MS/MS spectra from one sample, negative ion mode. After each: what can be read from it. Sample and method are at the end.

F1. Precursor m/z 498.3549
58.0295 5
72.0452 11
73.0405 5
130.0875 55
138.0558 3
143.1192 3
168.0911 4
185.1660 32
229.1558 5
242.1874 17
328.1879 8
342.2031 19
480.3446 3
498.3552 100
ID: The ion is C26H48N3O6-.
Peak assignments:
m/z 58.0295 C2H4NO-
m/z 72.0452 C3H6NO-
m/z 73.0405 C2H5N2O-
m/z 130.0875 C6H12NO2-
m/z 138.0558 C7H8NO2-
m/z 143.1192 C7H15N2O-
m/z 185.1660 C10H21N2O-
m/z 229.1558 C11H21N2O3-
m/z 242.1874 C12H24N3O2-
m/z 328.1879 C15H26N3O5-
m/z 342.2031 C16H28N3O5-
m/z 480.3446 C26H46N3O5- loss of H2O
m/z 498.3552 C26H48N3O6- precursor

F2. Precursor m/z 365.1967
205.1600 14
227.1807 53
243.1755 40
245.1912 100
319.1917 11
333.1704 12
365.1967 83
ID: The ion is C20H29O6-.
Peak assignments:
m/z 205.1600 C14H21O-
m/z 227.1807 C17H23-
m/z 243.1755 C17H23O-
m/z 245.1912 C17H25O-
m/z 319.1917 C19H27O4- loss of CH2O2
m/z 333.1704 C19H25O5- loss of CH4O
m/z 365.1967 C20H29O6- precursor

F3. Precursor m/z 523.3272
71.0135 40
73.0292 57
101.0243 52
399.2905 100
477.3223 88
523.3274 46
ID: The ion is C29H47O8-.
Peak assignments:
m/z 71.0135 C3H3O2-
m/z 73.0292 C3H5O2-
m/z 101.0243 C4H5O3-
m/z 399.2905 C26H39O3-
m/z 477.3223 C28H45O6- loss of CH2O2
m/z 523.3274 C29H47O8- precursor

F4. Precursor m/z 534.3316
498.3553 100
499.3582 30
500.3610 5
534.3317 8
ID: C26H49ClN3O6-; most likely C26H49N3O6 as [M+Cl]-. No structure assigned. Another ion of the same compound would help confirm this.
Peak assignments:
m/z 498.3553 C26H48N3O6- loss of HCl
m/z 534.3317 C26H49ClN3O6- precursor

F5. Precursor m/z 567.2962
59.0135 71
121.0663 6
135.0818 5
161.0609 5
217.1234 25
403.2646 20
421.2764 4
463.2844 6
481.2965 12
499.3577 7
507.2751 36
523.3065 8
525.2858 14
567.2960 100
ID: The ion is C33H43O8-.
Peak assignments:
m/z 59.0135 C2H3O2-
m/z 121.0663 C8H9O-
m/z 135.0818 C9H11O-
m/z 161.0609 C10H9O2-
m/z 217.1234 C14H17O2-
m/z 403.2646 C28H35O2-
m/z 463.2844 C30H39O4-
m/z 481.2965 C30H41O5- loss of C3H2O3
m/z 507.2751 C31H39O6- loss of C2H4O2
m/z 523.3065 C32H43O6- loss of CO2
m/z 525.2858 C31H41O7- loss of C2H2O
m/z 567.2960 C33H43O8- precursor

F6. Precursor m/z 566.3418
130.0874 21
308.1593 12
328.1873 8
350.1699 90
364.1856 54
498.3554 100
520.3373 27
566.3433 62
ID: The ion is C27H49N3NaO8-. Another ion of the same compound would help confirm this.
Peak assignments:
m/z 130.0874 C6H12NO2-
m/z 308.1593 C13H23N3NaO4-
m/z 328.1873 C15H26N3O5-
m/z 350.1699 C15H25N3NaO5-
m/z 364.1856 C16H27N3NaO5-
m/z 498.3554 C26H48N3O6- loss of CHNaO2
m/z 520.3373 C26H47N3NaO6- loss of CH2O2
m/z 566.3433 C27H49N3NaO8- precursor

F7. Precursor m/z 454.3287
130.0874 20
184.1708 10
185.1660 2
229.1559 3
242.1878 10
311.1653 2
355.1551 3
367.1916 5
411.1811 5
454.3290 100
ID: C24H44N3O5-; most likely C24H45N3O5 as [M-H]-. No structure assigned.
Peak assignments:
m/z 130.0874 C6H12NO2-
m/z 184.1708 C11H22NO-
m/z 185.1660 C10H21N2O-
m/z 229.1559 C11H21N2O3-
m/z 242.1878 C12H24N3O2-
m/z 454.3290 C24H44N3O5- precursor

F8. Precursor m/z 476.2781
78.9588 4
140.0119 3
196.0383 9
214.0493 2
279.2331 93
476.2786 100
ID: [M-H]- of LPE 18:2, C23H44NO7P (rule-based lipid annotation). Double-bond position and branching are not determined.
Peak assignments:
m/z 78.9588 O3P-
m/z 196.0383 C5H11NO5P-
m/z 279.2331 C18H31O2-
m/z 476.2786 C23H43NO7P- precursor

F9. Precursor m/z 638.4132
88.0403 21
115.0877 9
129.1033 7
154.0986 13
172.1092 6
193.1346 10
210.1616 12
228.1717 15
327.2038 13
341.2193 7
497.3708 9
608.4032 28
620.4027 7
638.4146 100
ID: The ion is C32H56N5O8-.
Peak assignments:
m/z 88.0403 C3H6NO2-
m/z 115.0877 C5H11N2O-
m/z 129.1033 C6H13N2O-
m/z 154.0986 C7H12N3O-
m/z 172.1092 C7H14N3O2-
m/z 193.1346 C11H17N2O-
m/z 210.1616 C11H20N3O-
m/z 228.1717 C11H22N3O2-
m/z 327.2038 C15H27N4O4-
m/z 341.2193 C16H29N4O4-
m/z 497.3708 C26H49N4O5-
m/z 608.4032 C31H54N5O7- loss of CH2O
m/z 620.4027 C32H54N5O7- loss of H2O
m/z 638.4146 C32H56N5O8- precursor

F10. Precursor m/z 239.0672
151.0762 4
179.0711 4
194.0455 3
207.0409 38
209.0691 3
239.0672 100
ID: The ion is C10H11N2O5-. Likely class: Phenols.
Peak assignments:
m/z 151.0762 C9H11O2- loss of CN2O3
m/z 194.0455 C9H8NO4- loss of CH3NO
m/z 207.0409 C9H7N2O4- loss of CH4O
m/z 239.0672 C10H11N2O5- precursor

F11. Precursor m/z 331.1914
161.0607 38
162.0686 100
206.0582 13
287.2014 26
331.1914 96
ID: C20H27O4-; most likely C20H28O4 as [M-H]-. No structure assigned.
Ranked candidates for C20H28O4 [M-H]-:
CC(C)=CCCC(C)C1CCC(C)c2c1cc(C(=O)O)c(O)c2O, p=0.23
Carnosic acid, CC(C)c1cc2c(c(O)c1O)C1(C(=O)O)CCCC(C)(C)C1CC2, p=0.06
CC(=CCCC(C)C1CCC(C)C2=C1C(=O)C(C)CC2=O)C(=O)O, p=0.04
C=C(C)C(O)CCC(C)C1CCC(C)c2c(O)cc(C(=O)O)cc21, p=0.03
not listed, p=0.64
Peak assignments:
m/z 161.0607 C10H9O2-
m/z 162.0686 C10H10O2-•
m/z 206.0582 C11H10O4-•
m/z 287.2014 C19H27O2- loss of CO2
m/z 331.1914 C20H27O4- precursor

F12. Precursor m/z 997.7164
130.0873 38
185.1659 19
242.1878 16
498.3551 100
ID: The ion is C52H97N6O12-. Another ion of the same compound would help confirm this.
Peak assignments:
m/z 130.0873 C6H12NO2-
m/z 185.1659 C10H21N2O-
m/z 242.1878 C12H24N3O2-
m/z 498.3551 C26H48N3O6-
